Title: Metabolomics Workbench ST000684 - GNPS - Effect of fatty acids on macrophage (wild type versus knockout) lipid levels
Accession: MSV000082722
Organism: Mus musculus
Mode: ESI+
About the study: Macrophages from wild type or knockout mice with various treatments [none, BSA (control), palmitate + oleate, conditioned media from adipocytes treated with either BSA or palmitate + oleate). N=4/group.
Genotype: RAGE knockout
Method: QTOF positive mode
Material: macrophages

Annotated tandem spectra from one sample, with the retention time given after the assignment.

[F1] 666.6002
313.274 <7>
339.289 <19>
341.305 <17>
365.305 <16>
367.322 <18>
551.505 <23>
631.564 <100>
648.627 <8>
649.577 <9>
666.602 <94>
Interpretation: Ion C41H80NO5+, likely [M+NH4]+ of C41H76O5; structure open. Confidence 0.99. Eluted at 8.5 min.
Peak formulas, by exact mass: 313.274 C19H37O3+ | 339.289 C21H39O3+ | 341.305 C21H41O3+ | 365.305 C23H41O3+ | 367.322 C23H43O3+ | 551.505 C35H67O4+ | 631.564 C41H75O4+ (loss of H2O + NH3) | 649.577 C41H77O5+ (loss of NH3) | 666.602 C41H80NO5+ precursor

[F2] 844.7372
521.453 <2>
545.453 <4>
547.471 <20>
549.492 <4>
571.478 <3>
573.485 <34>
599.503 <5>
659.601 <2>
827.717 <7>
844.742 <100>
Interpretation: triacylglycerol; TG 50:4; C53H94O6; [M+NH4]+. Only the total of carbons and double bonds is known. Eluted at 9.9 min.
Peak formulas, by exact mass: 521.453 C33H61O4+ | 545.453 C35H61O4+ | 547.471 C35H63O4+ | 549.492 C35H65O4+ | 573.485 C37H65O4+ | 599.503 C39H67O4+ | 659.601 C43H79O4+ | 827.717 C53H95O6+ (loss of NH3) | 844.742 C53H98NO6+ precursor

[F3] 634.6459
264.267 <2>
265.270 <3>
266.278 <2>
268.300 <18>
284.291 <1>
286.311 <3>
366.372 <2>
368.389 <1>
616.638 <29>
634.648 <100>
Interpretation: Ion C42H84NO2+, likely [M+H]+ of C42H83NO2; structure open. Confidence 0.96. Eluted at 8.9 min.
Peak formulas, by exact mass: 264.267 C18H34N+ | 268.300 C18H38N+ | 286.311 C18H40NO+ | 366.372 C24H48NO+ | 616.638 C42H82NO+ (loss of H2O) | 634.648 C42H84NO2+ precursor
Candidates for C42H83NO2 [M+H]+, with the chance of each: N-[(2S,3R)-3-hydroxyoctadecan-2-yl]tetracos-15-enamide, CCCCCCCCC=CCCCCCCCCCCCCCC(=O)NC(C)C(O)CCCCCCCCCCCCCCC, p=0.30 | CCCCCCCCC=CCCCCCCCCCCCCCC(=O)NCCCCCCCCCCCCCCCCCCO (in silico), p=0.03 | other, p=0.67

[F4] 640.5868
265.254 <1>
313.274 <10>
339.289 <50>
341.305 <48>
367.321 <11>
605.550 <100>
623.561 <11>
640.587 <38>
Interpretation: [M+NH4]+ of DG 18:0_18:1, C39H74O5 (rule-based lipid annotation). Double-bond positions are not determined. Eluted at 8.4 min.
Peak formulas, by exact mass: 313.274 C19H37O3+ | 339.289 C21H39O3+ | 341.305 C21H41O3+ | 367.321 C23H43O3+ | 605.550 C39H73O4+ (loss of H2O + NH3) | 623.561 C39H75O5+ (loss of NH3) | 640.587 C39H78NO5+ precursor

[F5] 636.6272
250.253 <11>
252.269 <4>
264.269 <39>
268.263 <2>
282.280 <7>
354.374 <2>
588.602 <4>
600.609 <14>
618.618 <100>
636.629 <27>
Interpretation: Cer 18:1;O2/23:0, C41H81NO3, [M+H]+; ceramide by its class-specific fragments. Eluted at 8.7 min.
Peak formulas, by exact mass: 250.253 C17H32N+ | 264.269 C18H34N+ | 282.280 C18H36NO+ | 600.609 C41H78NO+ (loss of 2 H2O) | 618.618 C41H80NO2+ (loss of H2O) | 636.629 C41H82NO3+ precursor

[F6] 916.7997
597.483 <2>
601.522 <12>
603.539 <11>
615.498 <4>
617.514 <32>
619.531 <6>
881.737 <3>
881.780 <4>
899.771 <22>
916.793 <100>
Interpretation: Ion C57H106NO7+, likely [M+NH4]+ of C57H102O7; structure open. Likely class: Glycerolipids. Confidence 0.96. Eluted at 9.7 min.
Peak formulas, by exact mass: 601.522 C39H69O4+ | 603.539 C39H71O4+ | 615.498 C39H67O5+ | 617.514 C39H69O5+ | 619.531 C39H71O5+ | 899.771 C57H103O7+ (loss of NH3) | 916.793 C57H106NO7+ precursor

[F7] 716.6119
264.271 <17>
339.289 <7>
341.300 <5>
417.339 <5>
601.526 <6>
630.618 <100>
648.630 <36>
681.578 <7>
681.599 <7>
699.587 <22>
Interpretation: Composition C45H82NO5+; not identified further. Confidence 0.97. Eluted at 8.4 min.
Peak formulas, by exact mass: 264.271 C18H34N+ | 339.289 C21H39O3+ | 417.339 C27H45O3+ | 630.618 C42H80NO2+ (loss of C3H2O3) | 681.578 C45H77O4+ (loss of H2O + NH3) | 699.587 C45H79O5+ (loss of NH3)

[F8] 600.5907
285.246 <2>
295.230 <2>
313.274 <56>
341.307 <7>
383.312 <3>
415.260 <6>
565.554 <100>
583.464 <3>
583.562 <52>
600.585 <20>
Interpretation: Ion C37H78NO4+, likely [M+NH4]+ of C37H74O4; structure open. Likely class: Glycerolipids. Confidence 0.99. Eluted at 8.8 min.
Peak formulas, by exact mass: 313.274 C19H37O3+ | 565.554 C37H73O3+ (loss of H2O + NH3) | 583.562 C37H75O4+ (loss of NH3)

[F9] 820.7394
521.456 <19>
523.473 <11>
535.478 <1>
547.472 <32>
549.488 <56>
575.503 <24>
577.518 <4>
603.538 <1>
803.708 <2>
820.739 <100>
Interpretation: Lipid: TG 48:2 (C51H94O6, [M+NH4]+). Sum composition; the individual chains are not resolved. Eluted at 10.1 min.
Peak formulas, by exact mass: 521.456 C33H61O4+ | 523.473 C33H63O4+ | 547.472 C35H63O4+ | 549.488 C35H65O4+ | 575.503 C37H67O4+ | 577.518 C37H69O4+ | 803.708 C51H95O6+ (loss of NH3) | 820.739 C51H98NO6+ precursor

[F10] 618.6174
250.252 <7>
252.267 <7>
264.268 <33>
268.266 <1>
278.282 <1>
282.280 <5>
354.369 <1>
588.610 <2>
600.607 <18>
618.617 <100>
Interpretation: Composition C41H80NO2+; not identified further. Confidence 1.00. Eluted at 8.7 min.
Peak formulas, by exact mass: 250.252 C17H32N+ | 252.267 C17H34N+ | 264.268 C18H34N+ | 282.280 C18H36NO+ | 588.610 C40H78NO+ (loss of CH2O) | 600.607 C41H78NO+ (loss of H2O) | 618.617 C41H80NO2+ precursor

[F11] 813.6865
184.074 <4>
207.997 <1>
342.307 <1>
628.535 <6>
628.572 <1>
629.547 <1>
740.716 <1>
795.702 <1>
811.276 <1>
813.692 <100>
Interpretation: Level 3: SM 42:2;O2 | C47H93N2O6P | [M+H]+. Eluted at 10.1 min.
Peak formulas, by exact mass: 184.074 C5H15NO4P+ | 813.692 C47H94N2O6P+ precursor

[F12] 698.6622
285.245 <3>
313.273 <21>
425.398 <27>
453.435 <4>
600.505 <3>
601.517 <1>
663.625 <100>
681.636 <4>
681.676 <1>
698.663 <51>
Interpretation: [M+NH4]+ of DG 16:0_24:0, C43H84O5 (rule-based lipid annotation). Eluted at 9.6 min.
Peak formulas, by exact mass: 313.273 C19H37O3+ | 425.398 C27H53O3+ | 663.625 C43H83O4+ (loss of H2O + NH3) | 698.663 C43H88NO5+ precursor

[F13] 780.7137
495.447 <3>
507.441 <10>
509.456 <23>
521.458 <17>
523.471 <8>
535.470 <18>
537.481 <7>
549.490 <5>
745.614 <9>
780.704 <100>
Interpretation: Ion formula probably C48H94NO6+. Eluted at 9.9 min.
Peak formulas, by exact mass: 507.441 C32H59O4+ | 509.456 C32H61O4+ | 521.458 C33H61O4+ | 523.471 C33H63O4+ | 535.470 C34H63O4+ | 549.490 C35H65O4+ | 780.704 C48H94NO6+ precursor

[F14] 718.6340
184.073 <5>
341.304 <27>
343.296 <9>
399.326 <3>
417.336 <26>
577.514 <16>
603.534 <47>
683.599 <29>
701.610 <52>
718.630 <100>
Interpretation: [M+NH4]+ of DG 18:0_24:4, C45H80O5 (rule-based lipid annotation). Eluted at 8.8 min.
Peak formulas, by exact mass: 341.304 C21H41O3+ | 417.336 C27H45O3+ | 603.534 C39H71O4+ | 683.599 C45H79O4+ (loss of H2O + NH3) | 701.610 C45H81O5+ (loss of NH3) | 718.630 C45H84NO5+ precursor

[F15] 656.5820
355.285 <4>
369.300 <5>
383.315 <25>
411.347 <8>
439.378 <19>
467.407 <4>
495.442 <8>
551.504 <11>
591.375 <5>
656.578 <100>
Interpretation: triacylglycerol; TG 36:0; C39H74O6; [M+NH4]+. Eluted at 8.7 min.
Peak formulas, by exact mass: 355.285 C21H39O4+ | 369.300 C22H41O4+ | 383.315 C23H43O4+ | 411.347 C25H47O4+ | 439.378 C27H51O4+ | 467.407 C29H55O4+ | 495.442 C31H59O4+ | 551.504 C35H67O4+ | 656.578 C39H78NO6+ precursor

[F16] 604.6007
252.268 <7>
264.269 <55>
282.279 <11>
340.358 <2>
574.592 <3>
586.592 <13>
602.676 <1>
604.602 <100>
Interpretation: Composition C40H78NO2+; not identified further. Confidence 1.00. Eluted at 8.4 min.
Peak formulas, by exact mass: 252.268 C17H34N+ | 264.269 C18H34N+ | 282.279 C18H36NO+ | 340.358 C22H46NO+ | 574.592 C39H76NO+ (loss of CH2O) | 586.592 C40H76NO+ (loss of H2O) | 604.602 C40H78NO2+ precursor

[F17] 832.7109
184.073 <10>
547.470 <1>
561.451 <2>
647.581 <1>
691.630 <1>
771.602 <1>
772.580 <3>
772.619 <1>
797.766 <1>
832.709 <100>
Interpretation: ether phosphatidylcholine; PC O-40:0; C48H98NO7P; [M+H]+. Only the total of carbons and double bonds is known. Eluted at 8.9 min.
Peak formulas, by exact mass: 184.073 C5H15NO4P+ | 832.709 C48H99NO7P+ precursor

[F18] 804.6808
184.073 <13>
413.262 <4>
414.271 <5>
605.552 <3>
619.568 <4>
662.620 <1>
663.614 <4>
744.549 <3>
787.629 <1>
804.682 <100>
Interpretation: Level 3: PC O-38:0 | C46H94NO7P | [M+H]+. Only the total of carbons and double bonds is known. Eluted at 8.4 min.
Peak formulas, by exact mass: 184.073 C5H15NO4P+ | 662.620 C39H85NO4P+ | 804.682 C46H95NO7P+ precursor

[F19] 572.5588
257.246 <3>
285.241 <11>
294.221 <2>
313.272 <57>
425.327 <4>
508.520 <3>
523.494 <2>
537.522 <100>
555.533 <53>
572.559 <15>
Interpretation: Composition C35H74NO4+; not identified further. Likely class: Glycerolipids. Confidence 1.00. Eluted at 8.4 min.
Peak formulas, by exact mass: 285.241 C17H33O3+ | 313.272 C19H37O3+ | 537.522 C35H69O3+ (loss of H2O + NH3) | 555.533 C35H71O4+ (loss of NH3) | 572.559 C35H74NO4+ precursor

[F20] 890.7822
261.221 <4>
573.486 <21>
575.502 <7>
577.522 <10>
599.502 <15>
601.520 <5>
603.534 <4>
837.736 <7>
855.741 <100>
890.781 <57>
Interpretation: Ion C55H104NO7+, likely [M+NH4]+ of C55H100O7; structure open. Confidence 0.99. Eluted at 9.2 min.
Peak formulas, by exact mass: 573.486 C37H65O4+ | 575.502 C37H67O4+ | 577.522 C37H69O4+ | 601.520 C39H69O4+ | 603.534 C39H71O4+ | 837.736 C55H97O5+ (loss of 2 H2O + NH3) | 855.741 C55H99O6+ (loss of H2O + NH3) | 890.781 C55H104NO7+ precursor

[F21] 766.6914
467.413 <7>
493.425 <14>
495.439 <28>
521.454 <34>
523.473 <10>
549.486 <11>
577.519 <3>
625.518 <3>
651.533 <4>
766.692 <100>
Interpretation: Lipid: TG 44:1 (C47H88O6, [M+NH4]+). Eluted at 9.8 min.
Peak formulas, by exact mass: 467.413 C29H55O4+ | 493.425 C31H57O4+ | 495.439 C31H59O4+ | 521.454 C33H61O4+ | 523.473 C33H63O4+ | 549.486 C35H65O4+ | 577.519 C37H69O4+ | 766.692 C47H92NO6+ precursor

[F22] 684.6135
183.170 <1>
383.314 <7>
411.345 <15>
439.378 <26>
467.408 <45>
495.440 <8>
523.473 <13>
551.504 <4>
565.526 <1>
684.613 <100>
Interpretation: [M+NH4]+ of TG 38:0, C41H78O6 (rule-based lipid annotation). Eluted at 9.1 min.
Peak formulas, by exact mass: 383.314 C23H43O4+ | 411.345 C25H47O4+ | 439.378 C27H51O4+ | 467.408 C29H55O4+ | 495.440 C31H59O4+ | 523.473 C33H63O4+ | 551.504 C35H67O4+ | 684.613 C41H82NO6+ precursor

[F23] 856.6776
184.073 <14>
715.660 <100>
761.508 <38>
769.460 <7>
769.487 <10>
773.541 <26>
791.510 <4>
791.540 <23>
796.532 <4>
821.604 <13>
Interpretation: Composition C49H95NO8P+; not identified further. Likely class: Glycerophospholipids. Confidence 0.93. Eluted at 8.8 min.
Peak formulas, by exact mass: 184.073 C5H15NO4P+ | 715.660 C47H87O4+

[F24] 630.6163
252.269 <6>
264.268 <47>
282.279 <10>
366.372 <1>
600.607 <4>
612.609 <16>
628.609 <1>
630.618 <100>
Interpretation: Composition C42H80NO2+; not identified further. Confidence 1.00. Eluted at 8.5 min.
Peak formulas, by exact mass: 252.269 C17H34N+ | 264.268 C18H34N+ | 282.279 C18H36NO+ | 600.607 C41H78NO+ (loss of CH2O) | 612.609 C42H78NO+ (loss of H2O) | 630.618 C42H80NO2+ precursor

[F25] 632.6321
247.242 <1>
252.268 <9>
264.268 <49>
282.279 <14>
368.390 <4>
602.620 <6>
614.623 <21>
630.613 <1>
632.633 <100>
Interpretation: Composition C42H82NO2+; not identified further. Confidence 1.00. Eluted at 8.9 min.
Peak formulas, by exact mass: 252.268 C17H34N+ | 264.268 C18H34N+ | 282.279 C18H36NO+ | 368.390 C24H50NO+ | 602.620 C41H80NO+ (loss of CH2O) | 614.623 C42H80NO+ (loss of H2O) | 632.633 C42H82NO2+ precursor

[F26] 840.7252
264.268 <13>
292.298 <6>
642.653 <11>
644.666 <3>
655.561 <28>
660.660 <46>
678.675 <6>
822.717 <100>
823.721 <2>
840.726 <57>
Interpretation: Ion C50H98NO8+, likely [M+H]+ of C50H97NO8; structure open. Confidence 0.98. Eluted at 8.8 min.
Peak formulas, by exact mass: 264.268 C18H34N+ | 292.298 C20H38N+ | 642.653 C44H84NO+ | 678.675 C44H88NO3+ | 822.717 C50H96NO7+ (loss of H2O) | 840.726 C50H98NO8+ precursor

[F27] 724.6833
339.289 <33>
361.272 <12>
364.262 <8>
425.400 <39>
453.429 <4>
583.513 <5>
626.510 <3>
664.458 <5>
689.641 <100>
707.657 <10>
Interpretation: Level 3: DG 18:1_24:0 | C45H86O5 | [M+NH4]+. Chain lengths come from the fragments; sn-positions and double-bond positions are open. Eluted at 9.6 min.
Peak formulas, by exact mass: 339.289 C21H39O3+ | 361.272 C23H37O3+ | 425.400 C27H53O3+ | 453.429 C29H57O3+ | 689.641 C45H85O4+ (loss of H2O + NH3) | 707.657 C45H87O5+ (loss of NH3)

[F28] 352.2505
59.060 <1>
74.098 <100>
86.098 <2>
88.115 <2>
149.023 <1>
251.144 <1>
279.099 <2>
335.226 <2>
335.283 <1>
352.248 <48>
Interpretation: Composition C20H34NO4+; not identified further. Confidence 0.95. Eluted at 9.0 min.
Peak formulas, by exact mass: 74.098 C4H12N+ | 352.248 C20H34NO4+ precursor

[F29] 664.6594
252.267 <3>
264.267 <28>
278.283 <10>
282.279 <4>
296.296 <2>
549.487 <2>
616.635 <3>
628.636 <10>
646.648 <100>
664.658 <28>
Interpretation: Ion C43H86NO3+, likely [M+H]+ of C43H85NO3; structure open. Likely class: Sphingolipids. Confidence 0.99. Eluted at 9.1 min.
Peak formulas, by exact mass: 264.267 C18H34N+ | 278.283 C19H36N+ | 282.279 C18H36NO+ | 628.636 C43H82NO+ (loss of 2 H2O) | 646.648 C43H84NO2+ (loss of H2O) | 664.658 C43H86NO3+ precursor

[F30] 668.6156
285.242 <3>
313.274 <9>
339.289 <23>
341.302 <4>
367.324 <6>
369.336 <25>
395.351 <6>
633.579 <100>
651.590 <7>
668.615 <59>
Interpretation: Lipid: DG 38:1 (C41H78O5, [M+NH4]+). Eluted at 8.9 min.
Peak formulas, by exact mass: 313.274 C19H37O3+ | 339.289 C21H39O3+ | 369.336 C23H45O3+ | 395.351 C25H47O3+ | 633.579 C41H77O4+ (loss of H2O + NH3) | 651.590 C41H79O5+ (loss of NH3) | 668.615 C41H82NO5+ precursor

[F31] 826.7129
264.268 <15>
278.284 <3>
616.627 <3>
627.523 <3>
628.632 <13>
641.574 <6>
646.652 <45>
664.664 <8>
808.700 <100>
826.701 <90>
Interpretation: Ion C49H96NO8+, likely [M+H]+ of C49H95NO8; structure open. Likely class: Sphingolipids. Confidence 0.98. Eluted at 8.6 min.
Peak formulas, by exact mass: 264.268 C18H34N+ | 641.574 C39H77O6+ | 646.652 C43H84NO2+ | 664.664 C43H86NO3+ | 808.700 C49H94NO7+ (loss of H2O)

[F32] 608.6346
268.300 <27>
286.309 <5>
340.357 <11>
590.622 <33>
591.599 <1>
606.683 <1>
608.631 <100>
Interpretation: Ion C40H82NO2+, likely [M+H]+ of C40H81NO2; structure open. Likely class: Fatty Acyls. Confidence 1.00. Eluted at 8.9 min.
Peak formulas, by exact mass: 268.300 C18H38N+ | 286.309 C18H40NO+ | 340.357 C22H46NO+ | 590.622 C40H80NO+ (loss of H2O) | 608.631 C40H82NO2+ precursor
Candidates for C40H81NO2 [M+H]+, with the chance of each: N-[(2S,3R)-3-hydroxyoctadecan-2-yl]docosanamide, CCCCCCCCCCCCCCCCCCCCCC(=O)NC(C)C(O)CCCCCCCCCCCCCCC, p=0.30 | CCCCCCCCCCCCCCCCCCCCCC(=O)NC(CO)CCCCCCCCCCCCCCCC (in silico), p=0.05 | other, p=0.65

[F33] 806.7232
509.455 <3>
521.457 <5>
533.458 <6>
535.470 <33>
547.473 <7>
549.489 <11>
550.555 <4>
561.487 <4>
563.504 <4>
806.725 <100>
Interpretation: [M+NH4]+ of TG 47:2, C50H92O6 (rule-based lipid annotation). Sum composition; the individual chains are not resolved. Eluted at 10.0 min.
Peak formulas, by exact mass: 509.455 C32H61O4+ | 521.457 C33H61O4+ | 533.458 C34H61O4+ | 535.470 C34H63O4+ | 547.473 C35H63O4+ | 549.489 C35H65O4+ | 550.555 C36H72NO2+ | 561.487 C36H65O4+ | 563.504 C36H67O4+ | 806.725 C50H96NO6+ precursor

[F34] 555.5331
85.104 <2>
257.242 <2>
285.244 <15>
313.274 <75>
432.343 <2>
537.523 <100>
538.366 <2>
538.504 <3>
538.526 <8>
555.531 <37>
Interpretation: Composition C35H71O4+; not identified further. Confidence 1.00. Eluted at 8.4 min.
Peak formulas, by exact mass: 285.244 C17H33O3+ | 313.274 C19H37O3+ | 537.523 C35H69O3+ (loss of H2O) | 555.531 C35H71O4+ precursor

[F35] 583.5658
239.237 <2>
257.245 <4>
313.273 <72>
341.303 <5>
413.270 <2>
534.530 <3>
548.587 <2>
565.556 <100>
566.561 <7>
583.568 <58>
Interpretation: Composition C37H75O4+; not identified further. Confidence 1.00. Eluted at 8.8 min.
Peak formulas, by exact mass: 313.273 C19H37O3+ | 341.303 C21H41O3+ | 565.556 C37H73O3+ (loss of H2O) | 583.568 C37H75O4+ precursor

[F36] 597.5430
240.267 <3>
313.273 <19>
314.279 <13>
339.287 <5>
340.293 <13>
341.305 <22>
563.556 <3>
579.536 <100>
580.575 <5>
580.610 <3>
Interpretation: Ion C37H73O5+, likely [M+H]+ of C37H72O5; structure open. Confidence 0.97. Eluted at 8.4 min.
Peak formulas, by exact mass: 313.273 C19H37O3+ | 339.287 C21H39O3+ | 341.305 C21H41O3+ | 579.536 C37H71O4+ (loss of H2O)
